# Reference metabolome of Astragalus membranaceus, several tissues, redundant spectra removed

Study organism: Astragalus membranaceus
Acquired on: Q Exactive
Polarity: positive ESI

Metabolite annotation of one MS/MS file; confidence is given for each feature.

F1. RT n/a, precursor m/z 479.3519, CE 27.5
81.0706 21 C6H9+
95.0862 38 C7H11+
107.0860 25 C8H11+
109.1016 60 C8H13+
119.0859 25 C9H11+
133.1013 20 C10H13+
145.1012 22 C11H13+
401.3188 21
419.3306 54 C30H43O+ (loss of C2H4O2)
479.3524 100 precursor
Interpretation: Ion formula C32H47O3+; adduct and structure open. Likely class: Prenol lipids.

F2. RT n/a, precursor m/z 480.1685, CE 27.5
119.0493 33 C8H7O+
137.0598 72 C8H9O2+
161.0596 26 C10H9O2+
265.0860 39 C17H13O3+
279.1015 53 C18H15O3+
297.1120 49 C18H17O4+
310.1204 20 C19H18O4+•
311.1277 35 C19H19O4+
341.1384 66 C20H21O5+
359.1490 100 C20H23O6+
Interpretation: Ion formula C23H30NO8S+; adduct and structure open.

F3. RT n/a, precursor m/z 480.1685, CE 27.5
119.0493 33 C8H7O+
137.0598 72 C8H9O2+
161.0596 26 C10H9O2+
265.0860 39 C17H13O3+
279.1015 53 C18H15O3+
297.1120 49 C18H17O4+
310.1204 20 C19H18O4+•
311.1277 35 C19H19O4+
341.1384 66 C20H21O5+
359.1490 100 C20H23O6+
Interpretation: Ion formula C23H30NO8S+; adduct and structure open.

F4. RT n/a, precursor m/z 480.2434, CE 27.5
81.0706 58 C6H9+
85.0291 58 C4H5O2+
95.0861 74 C7H11+
97.0290 36 C5H5O2+
127.0393 37 C6H7O3+
137.1327 89 C10H17+
161.1326 98 C12H17+
179.1429 100 C12H19O+
197.1538 77 C12H21O2+
215.1644 63 C12H23O3+
Interpretation: Ion C21H38NO11+, likely [M+NH4]+ of C21H34O11; structure open.

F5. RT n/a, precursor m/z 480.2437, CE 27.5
69.0343 22 C4H5O+
81.0706 12 C6H9+
93.0704 9 C7H9+
95.0499 6 C6H7O+
107.0859 12 C8H11+
109.0652 26 C7H9O+
109.1016 5 C8H13+
123.1170 13 C9H15+
133.1013 10 C10H13+
151.1118 100 C10H15O+
Interpretation: Ion C21H38NO11+, likely [M+NH4]+ of C21H34O11; structure open.

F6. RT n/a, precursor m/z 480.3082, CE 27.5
55.0551 14 C4H7+
62.0610 30 C2H8NO+
69.0707 23 C5H9+
81.0706 21 C6H9+
83.0863 18 C6H11+
95.0862 21 C7H11+
308.2942 20 C20H38NO+
339.2892 100 C21H39O3+
462.2979 28 C23H45NO6P+ (loss of H2O)
480.3080 42 precursor
Interpretation: Fragments are those of a lysophosphatidylethanolamine. Mass fits LPE 18:1, C23H46NO7P, as [M+H]+.

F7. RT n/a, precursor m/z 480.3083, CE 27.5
62.0610 26 C2H8NO+
69.0707 17 C5H9+
81.0706 15 C6H9+
83.0864 16 C6H11+
95.0862 15 C7H11+
97.1017 13 C7H13+
308.2945 14 C20H38NO+
339.2895 100 C21H39O3+
462.2974 35 C23H45NO6P+ (loss of H2O)
480.3062 27 precursor
Interpretation: lysophosphatidylethanolamine; LPE 18:1; C23H46NO7P; [M+H]+.

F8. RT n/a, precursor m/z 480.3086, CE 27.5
60.0817 13 C3H10N+
86.0971 35 C5H12N+
104.1075 83 C5H14NO+
125.0002 18 C2H6O4P+
184.0734 100 C5H15NO4P+
462.2978 6 C23H45NO6P+ (loss of H2O)
480.3085 60 precursor
Interpretation: Lipid: LPC 15:1 (C23H46NO7P, [M+H]+).

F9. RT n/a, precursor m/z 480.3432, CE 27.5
95.0861 14 C7H11+
97.1016 9 C7H13+
140.1070 78 C8H14NO+
154.1227 100 C9H16NO+
157.1336 42 C8H17N2O+
275.2118 8 C17H27N2O+
293.2223 52 C17H29N2O2+
310.2489 9 C17H32N3O2+
462.3332 9 C26H44N3O4+ (loss of H2O)
480.3434 44 precursor
Interpretation: Ion C26H46N3O5+, likely [M+H]+ of C26H45N3O5; structure open.

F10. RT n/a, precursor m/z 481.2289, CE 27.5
60.0453 3
86.0971 22 C5H12N+
87.0560 5 C3H7N2O+
120.0810 100 C8H10N+
128.1072 3
173.1285 35 C8H17N2O2+
201.1233 7 C9H17N2O3+
281.1130 29 C13H17N2O5+
348.1904 6
481.2237 3
Interpretation: Ion C22H33N4O8+, likely [M+H]+ of C22H32N4O8; structure open. Likely class: Polypeptides.
Ranked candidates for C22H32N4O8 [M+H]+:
CC(C)CC(NC(=O)C(N)CO)C(=O)NC(Cc1ccccc1)C(=O)NC(CC(=O)O)C(=O)O (in silico) (15%)
CCC(C)C(NC(=O)C(N)CO)C(=O)NC(Cc1ccccc1)C(=O)NC(CC(=O)O)C(=O)O (in silico) (6%)
not listed (79%)

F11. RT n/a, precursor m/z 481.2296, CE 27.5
69.0707 6 C5H9+
86.0971 100 C5H12N+
120.0812 5 C8H10N+
136.0758 44 C8H10NO+
148.0606 7 C5H10NO4+
193.0972 32 C10H13N2O2+
221.0918 9 C11H13N2O3+
261.1443 21 C11H21N2O5+
334.1765 16 C17H24N3O4+
481.2289 6 precursor
Interpretation: Ion C22H33N4O8+, likely [M+H]+ of C22H32N4O8; structure open. Likely class: Polypeptides.
Ranked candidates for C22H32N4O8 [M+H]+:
CC(C)CC(NC(=O)C(Cc1ccc(O)cc1)NC(=O)CN)C(=O)NC(CCC(=O)O)C(=O)O (in silico) (19%)
CCC(C)C(NC(=O)C(Cc1ccc(O)cc1)NC(=O)CN)C(=O)NC(CCC(=O)O)C(=O)O (in silico) (3%)
not listed (78%)

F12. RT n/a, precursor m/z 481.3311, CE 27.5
93.0706 14 C7H9+
95.0860 22 C7H11+
107.0860 15 C8H11+
109.1017 12 C8H13+
119.0855 15 C9H11+
121.1014 14 C9H13+
145.1012 16 C11H13+
363.2681 12 C26H35O+
421.3098 61 C29H41O2+ (loss of C2H4O2)
481.3309 100 precursor
Interpretation: Ion formula C31H45O4+; adduct and structure open.

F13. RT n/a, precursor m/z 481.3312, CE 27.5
81.0708 17 C6H9+
95.0861 25 C7H11+
107.0860 21 C8H11+
109.1018 25 C8H13+
119.0860 23 C9H11+
121.1012 18 C9H13+
133.1013 28 C10H13+
145.1015 29 C11H13+
421.3098 50 C29H41O2+ (loss of C2H4O2)
481.3311 100 precursor
Interpretation: Level 3: related to the [M+H-H2O]+ ion of a known compound, CC(=O)OC1CCC2(C)C3CCC4(C)C(CC5CCCCC54C(C)=O)C3CC3OC32C1, with +C4H6O (+70.0419 Da). Ion formula C31H45O4+. The link is tentative.

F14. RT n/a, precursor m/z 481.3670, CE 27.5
69.0707 27 C5H9+
81.0707 34 C6H9+
95.0860 39 C7H11+
107.0858 32 C8H11+
109.1016 70 C8H13+
119.0860 31 C9H11+
121.1015 36 C9H13+
294.2427 29
421.3486 26 C30H45O+ (loss of C2H4O2)
481.3698 100 precursor
Interpretation: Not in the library, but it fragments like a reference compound (C=C(C)C1CCC2(COC(C)=O)CCC3(C)C(CCC4C5(C)CCC(=O)C(C)(C)C5CCC43C)C12) offset by -2.0157 = -H2. So [M+H]+ of C32H48O3. Reads as two fewer hydrogens (one more ring or double bond). The link is tentative.

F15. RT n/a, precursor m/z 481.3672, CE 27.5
67.0551 19 C5H7+
81.0705 29 C6H9+
95.0862 32 C7H11+
107.0861 25 C8H11+
109.1016 100 C8H13+
119.0859 27 C9H11+
159.1171 21 C12H15+
161.1324 28 C12H17+
421.3456 29
481.3689 49 precursor
Interpretation: Ion formula C32H49O3+; adduct and structure open. Likely class: Prenol lipids.

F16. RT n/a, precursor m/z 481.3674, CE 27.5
67.0551 23 C5H7+
81.0707 18 C6H9+
95.0862 22 C7H11+
107.0860 17 C8H11+
109.1016 100 C8H13+
119.0859 18 C9H11+
145.1011 16 C11H13+
159.1168 15 C12H15+
421.3454 26
481.3672 44 precursor
Interpretation: Ion formula C32H49O3+; adduct and structure open. Likely class: Prenol lipids.

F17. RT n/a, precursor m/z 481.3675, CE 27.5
67.0552 21 C5H7+
81.0707 19 C6H9+
95.0861 20 C7H11+
109.1016 100 C8H13+
119.0856 20 C9H11+
147.1171 17 C11H15+
159.1168 16 C12H15+
161.1323 16 C12H17+
421.3460 22 C30H45O+ (loss of C2H4O2)
481.3671 40 precursor
Interpretation: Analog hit: 4,5,9,9,13,20,20-heptamethyl-24-oxahexacyclo[17.3.2.0<1,18>.0<4,17>.0<5,14>.0< 8,13>]tetracos-10-yl acetate | CC(=O)OC1CCC2(C)C(CCC3(C)C2CCC2C4C5OCC4(CCC5(C)C)CCC23C)C1(C)C | [M+H]+ | delta -4.0313 | -H4. So [M+H]+ of C32H48O3. The scaffold is a hypothesis.

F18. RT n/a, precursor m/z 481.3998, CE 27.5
69.0707 10 C5H9+
81.0705 12 C6H9+
95.0861 10 C7H11+
109.1017 9 C8H13+
121.1015 23 C9H13+
139.1116 14 C9H15O+
156.1386 9 C9H18NO+
184.1332 100 C10H18NO2+
202.1438 29 C10H20NO3+
280.2635 13 C18H34NO+
Interpretation: Ion formula C28H53N2O4+; adduct and structure open.

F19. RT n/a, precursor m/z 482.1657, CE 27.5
106.0293 40 C6H4NO+
109.0286 10 C6H5O2+
119.0493 21 C8H7O+
124.0396 53 C6H6NO2+
137.0599 100 C8H9O2+
147.0441 83 C9H7O2+
179.0701 37 C10H11O3+
268.0817 29 C12H14NO6+
434.1446 57 C21H24NO9+ (loss of CH4O2)
464.1542 28 C22H26NO10+ (loss of H2O)
Interpretation: Ion formula C22H28NO11+; adduct and structure open. Likely class: Organooxygen compounds.

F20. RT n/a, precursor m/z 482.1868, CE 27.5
71.0500 13
83.0498 6
84.0451 7
85.0291 16
126.0551 25 C6H8NO2+
138.0551 100 C7H8NO2+
144.0656 13 C6H10NO3+
168.0655 24 C8H10NO3+
186.0763 15 C8H12NO4+
204.0867 41 C8H14NO5+
Interpretation: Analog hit: Glycan Le-A Trisaccharide | CC(=O)NC1C(O)OC(CO)C(OC2OC(C)C(O)C(O)C2O)C1OC1OC(CO)C(O)C(O)C1O | [M+H-H2O]+ | delta -30.0106 | -CH2O. Ion formula C19H32NO13+. Treat the relationship as a lead only.
